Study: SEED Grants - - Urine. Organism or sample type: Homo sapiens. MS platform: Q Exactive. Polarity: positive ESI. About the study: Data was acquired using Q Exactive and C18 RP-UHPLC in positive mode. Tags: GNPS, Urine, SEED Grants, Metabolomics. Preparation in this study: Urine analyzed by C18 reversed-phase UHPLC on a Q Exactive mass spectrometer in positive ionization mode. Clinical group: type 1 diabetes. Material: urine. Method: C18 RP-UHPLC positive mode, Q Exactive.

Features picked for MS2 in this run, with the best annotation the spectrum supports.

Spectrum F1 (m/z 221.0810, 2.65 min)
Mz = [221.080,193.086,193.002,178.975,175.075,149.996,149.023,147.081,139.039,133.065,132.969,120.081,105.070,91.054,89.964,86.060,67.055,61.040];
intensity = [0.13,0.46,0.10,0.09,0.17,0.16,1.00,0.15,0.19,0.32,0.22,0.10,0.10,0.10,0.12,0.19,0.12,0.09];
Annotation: Ion formula C12H13O4+; adduct and structure open.
Peak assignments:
67.055 C5H7+
91.054 C7H7+
105.070 C8H9+
133.065 C9H9O+ (C3H4O3 lost)
139.039 C7H7O3+ (C5H6O lost)
147.081 C10H11O+ (C2H2O3 lost)
149.023 C8H5O3+ (C4H8O lost)
175.075 C11H11O2+ (CH2O2 lost)
193.086 C11H13O3+ (CO lost)
221.080 C12H13O4+ (precursor)

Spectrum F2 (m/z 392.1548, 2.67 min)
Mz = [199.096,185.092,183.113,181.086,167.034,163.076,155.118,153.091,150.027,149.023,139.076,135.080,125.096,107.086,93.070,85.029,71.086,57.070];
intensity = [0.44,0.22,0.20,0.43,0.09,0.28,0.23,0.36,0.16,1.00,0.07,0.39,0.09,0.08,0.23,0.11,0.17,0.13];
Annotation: Ion C16H26NO10+, likely [M+NH4]+ of C16H22O10; structure open.
Peak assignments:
57.070 C4H9+
71.086 C5H11+
85.029 C4H5O2+
93.070 C7H9+
107.086 C8H11+
125.096 C8H13O+
135.080 C9H11O+
139.076 C8H11O2+
149.023 C8H5O3+
153.091 C9H13O2+
163.076 C10H11O2+
167.034 C8H7O4+
181.086 C10H13O3+
199.096 C10H15O4+

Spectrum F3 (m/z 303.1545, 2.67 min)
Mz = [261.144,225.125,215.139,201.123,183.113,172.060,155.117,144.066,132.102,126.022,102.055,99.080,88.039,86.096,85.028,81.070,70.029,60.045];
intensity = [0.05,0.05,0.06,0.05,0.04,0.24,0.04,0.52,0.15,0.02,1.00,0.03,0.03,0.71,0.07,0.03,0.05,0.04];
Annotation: Ion C13H23N2O6+, likely [M+H]+ of C13H22N2O6; structure open. Class: Carboxylic acids and derivatives.
Peak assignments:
70.029 C3H4NO+
85.028 C4H5O2+
86.096 C5H12N+
102.055 C4H8NO2+
132.102 C6H14NO2+
144.066 C6H10NO3+
172.060 C7H10NO4+
201.123 C9H17N2O3+
215.139 C10H19N2O3+ (C3H4O3 lost)
261.144 C11H21N2O5+ (C2H2O lost)

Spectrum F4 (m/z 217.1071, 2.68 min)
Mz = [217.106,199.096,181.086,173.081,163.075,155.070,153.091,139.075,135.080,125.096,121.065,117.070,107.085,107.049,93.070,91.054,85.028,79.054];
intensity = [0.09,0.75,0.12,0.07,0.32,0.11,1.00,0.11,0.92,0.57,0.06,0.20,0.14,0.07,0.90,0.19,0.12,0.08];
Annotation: Ion C10H17O5+, likely [M+H]+ of C10H16O5; structure open.
Peak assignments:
79.054 C6H7+
85.028 C4H5O2+
91.054 C7H7+
93.070 C7H9+
107.049 C7H7O+
107.085 C8H11+
117.070 C9H9+
121.065 C8H9O+ (C2H8O4 lost)
125.096 C8H13O+ (C2H4O4 lost)
135.080 C9H11O+ (CH6O4 lost)
139.075 C8H11O2+ (C2H6O3 lost)
153.091 C9H13O2+ (CH2O2 + H2O lost)
155.070 C8H11O3+ (C2H6O2 lost)
163.075 C10H11O2+ (3 H2O lost)
173.081 C8H13O4+ (C2H4O lost)
181.086 C10H13O3+ (2 H2O lost)
199.096 C10H15O4+ (H2O lost)
217.106 C10H17O5+ (precursor)

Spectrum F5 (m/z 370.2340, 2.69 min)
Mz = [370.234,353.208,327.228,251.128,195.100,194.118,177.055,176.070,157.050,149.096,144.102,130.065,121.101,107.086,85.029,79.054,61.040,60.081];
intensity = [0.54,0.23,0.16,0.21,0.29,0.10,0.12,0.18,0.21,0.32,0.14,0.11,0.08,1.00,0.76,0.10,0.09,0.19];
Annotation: C18H32N3O5+ fits the precursor and fragments; [M+H]+ of C18H31N3O5. Structure not assigned.
Peak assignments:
60.081 C3H10N+
79.054 C6H7+
85.029 C4H5O2+
107.086 C8H11+
121.101 C9H13+
130.065 C9H8N+
144.102 C7H14NO2+
149.096 C10H13O+
157.050 C7H9O4+
176.070 C10H10NO2+
177.055 C10H9O3+
194.118 C11H16NO2+
195.100 C9H13N3O2+•
251.128 C14H19O4+
327.228 C17H31N2O4+ (HNCO lost)
353.208 C18H29N2O5+ (NH3 lost)
370.234 C18H32N3O5+ (precursor)

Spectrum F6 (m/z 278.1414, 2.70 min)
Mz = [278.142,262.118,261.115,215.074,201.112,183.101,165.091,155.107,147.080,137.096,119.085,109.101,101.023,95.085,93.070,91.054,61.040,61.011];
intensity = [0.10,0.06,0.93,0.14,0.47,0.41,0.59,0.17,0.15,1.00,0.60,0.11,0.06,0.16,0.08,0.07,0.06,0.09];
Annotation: Ion formula C12H24NO4S+; adduct and structure open.
Peak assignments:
61.011 C2H5S+
91.054 C7H7+
93.070 C7H9+
95.085 C7H11+
101.023 C4H5O3+
109.101 C8H13+
119.085 C9H11+
137.096 C9H13O+
147.080 C10H11O+
155.107 C9H15O2+
165.091 C10H13O2+
183.101 C10H15O3+ (C2H9NOS lost)
201.112 C10H17O4+ (C2H7NS lost)
215.074 C10H15O3S+ (C2H9NO lost)
261.115 C12H21O4S+ (NH3 lost)
278.142 C12H24NO4S+ (precursor)

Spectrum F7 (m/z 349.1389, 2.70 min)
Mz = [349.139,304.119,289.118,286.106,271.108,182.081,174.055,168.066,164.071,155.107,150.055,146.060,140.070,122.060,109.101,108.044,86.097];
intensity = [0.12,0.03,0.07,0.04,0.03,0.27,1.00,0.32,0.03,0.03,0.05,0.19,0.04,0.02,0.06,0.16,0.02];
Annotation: Ion formula C17H21N2O6+; adduct and structure open.
Peak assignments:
108.044 C6H6NO+
109.101 C8H13+
146.060 C9H8NO+
150.055 C8H8NO2+
168.066 C8H10NO3+
174.055 C10H8NO2+
182.081 C9H12NO3+
289.118 C15H17N2O4+ (C2H4O2 lost)
349.139 C17H21N2O6+ (precursor)

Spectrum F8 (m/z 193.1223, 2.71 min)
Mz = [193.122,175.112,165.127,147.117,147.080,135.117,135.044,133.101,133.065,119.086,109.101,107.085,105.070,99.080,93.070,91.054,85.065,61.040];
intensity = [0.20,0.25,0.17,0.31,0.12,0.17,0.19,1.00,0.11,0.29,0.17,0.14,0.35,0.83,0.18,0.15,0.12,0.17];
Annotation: Ion formula C12H17O2+; adduct and structure open.
Peak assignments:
85.065 C5H9O+
91.054 C7H7+
93.070 C7H9+
99.080 C6H11O+ (C6H6O lost)
105.070 C8H9+ (C4H8O2 lost)
107.085 C8H11+ (C4H6O2 lost)
109.101 C8H13+ (C4H4O2 lost)
119.086 C9H11+ (C3H6O2 lost)
133.065 C9H9O+ (C3H8O lost)
133.101 C10H13+ (C2H4O2 lost)
135.044 C8H7O2+ (C4H10 lost)
135.117 C10H15+ (C2H2O2 lost)
147.080 C10H11O+ (C2H6O lost)
147.117 C11H15+ (CH2O2 lost)
165.127 C11H17O+ (CO lost)
175.112 C12H15O+ (H2O lost)
193.122 C12H17O2+ (precursor)

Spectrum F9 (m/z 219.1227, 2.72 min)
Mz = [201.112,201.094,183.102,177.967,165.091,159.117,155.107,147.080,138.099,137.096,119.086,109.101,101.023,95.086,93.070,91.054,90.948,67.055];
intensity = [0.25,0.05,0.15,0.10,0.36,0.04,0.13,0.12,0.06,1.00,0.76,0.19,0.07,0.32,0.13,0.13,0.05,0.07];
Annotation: Ion C10H19O5+, likely [M+H]+ of C10H18O5; structure open.
Peak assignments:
67.055 C5H7+
91.054 C7H7+
93.070 C7H9+
95.086 C7H11+
101.023 C4H5O3+
109.101 C8H13+
119.086 C9H11+
137.096 C9H13O+ (CH6O4 lost)
147.080 C10H11O+ (H8O4 lost)
155.107 C9H15O2+ (CH2O2 + H2O lost)
165.091 C10H13O2+ (3 H2O lost)
183.102 C10H15O3+ (2 H2O lost)
201.112 C10H17O4+ (H2O lost)

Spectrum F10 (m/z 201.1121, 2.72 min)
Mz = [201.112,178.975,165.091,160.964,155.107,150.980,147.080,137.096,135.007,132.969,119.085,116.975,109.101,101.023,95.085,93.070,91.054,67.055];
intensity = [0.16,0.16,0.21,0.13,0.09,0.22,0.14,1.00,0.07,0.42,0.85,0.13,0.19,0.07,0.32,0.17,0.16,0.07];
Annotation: Ion formula C10H17O4+; adduct and structure open. Co-elutes with F6, which gives this ion as a fragment: possibly formed in the source.
Peak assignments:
67.055 C5H7+
91.054 C7H7+
93.070 C7H9+
95.085 C7H11+
101.023 C4H5O3+
109.101 C8H13+ (C2H4O4 lost)
119.085 C9H11+ (CH6O4 lost)
137.096 C9H13O+ (CH2O2 + H2O lost)
147.080 C10H11O+ (3 H2O lost)
155.107 C9H15O2+ (CH2O2 lost)
165.091 C10H13O2+ (2 H2O lost)
201.112 C10H17O4+ (precursor)

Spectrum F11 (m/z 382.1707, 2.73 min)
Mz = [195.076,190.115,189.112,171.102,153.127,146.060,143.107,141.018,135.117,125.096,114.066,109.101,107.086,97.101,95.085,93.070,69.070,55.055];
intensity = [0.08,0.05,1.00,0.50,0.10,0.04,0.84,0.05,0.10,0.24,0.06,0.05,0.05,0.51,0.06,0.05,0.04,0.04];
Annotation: Ion C15H28NO10+, likely [M+NH4]+ of C15H24O10; structure open.
Peak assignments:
55.055 C4H7+
69.070 C5H9+
93.070 C7H9+
95.085 C7H11+
97.101 C7H13+
107.086 C8H11+
109.101 C8H13+
125.096 C8H13O+
135.117 C10H15+
141.018 C6H5O4+
143.107 C8H15O2+
153.127 C10H17O+
171.102 C9H15O3+
189.112 C9H17O4+

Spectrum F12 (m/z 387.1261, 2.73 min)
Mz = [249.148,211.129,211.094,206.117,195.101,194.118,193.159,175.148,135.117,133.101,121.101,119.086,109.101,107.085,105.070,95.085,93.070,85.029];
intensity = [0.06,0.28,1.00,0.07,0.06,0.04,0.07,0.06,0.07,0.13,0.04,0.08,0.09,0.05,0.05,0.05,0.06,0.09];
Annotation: Ion C15H24NaO10+, likely [M+Na]+ of C15H24O10; structure open. This ion alone may not settle the call.
Peak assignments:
85.029 C4H5O2+
93.070 C7H9+
95.085 C7H11+
105.070 C8H9+
107.085 C8H11+
109.101 C8H13+
119.086 C9H11+
121.101 C9H13+
133.101 C10H13+
135.117 C10H15+
195.101 C11H15O3+
211.094 C9H16NaO4+
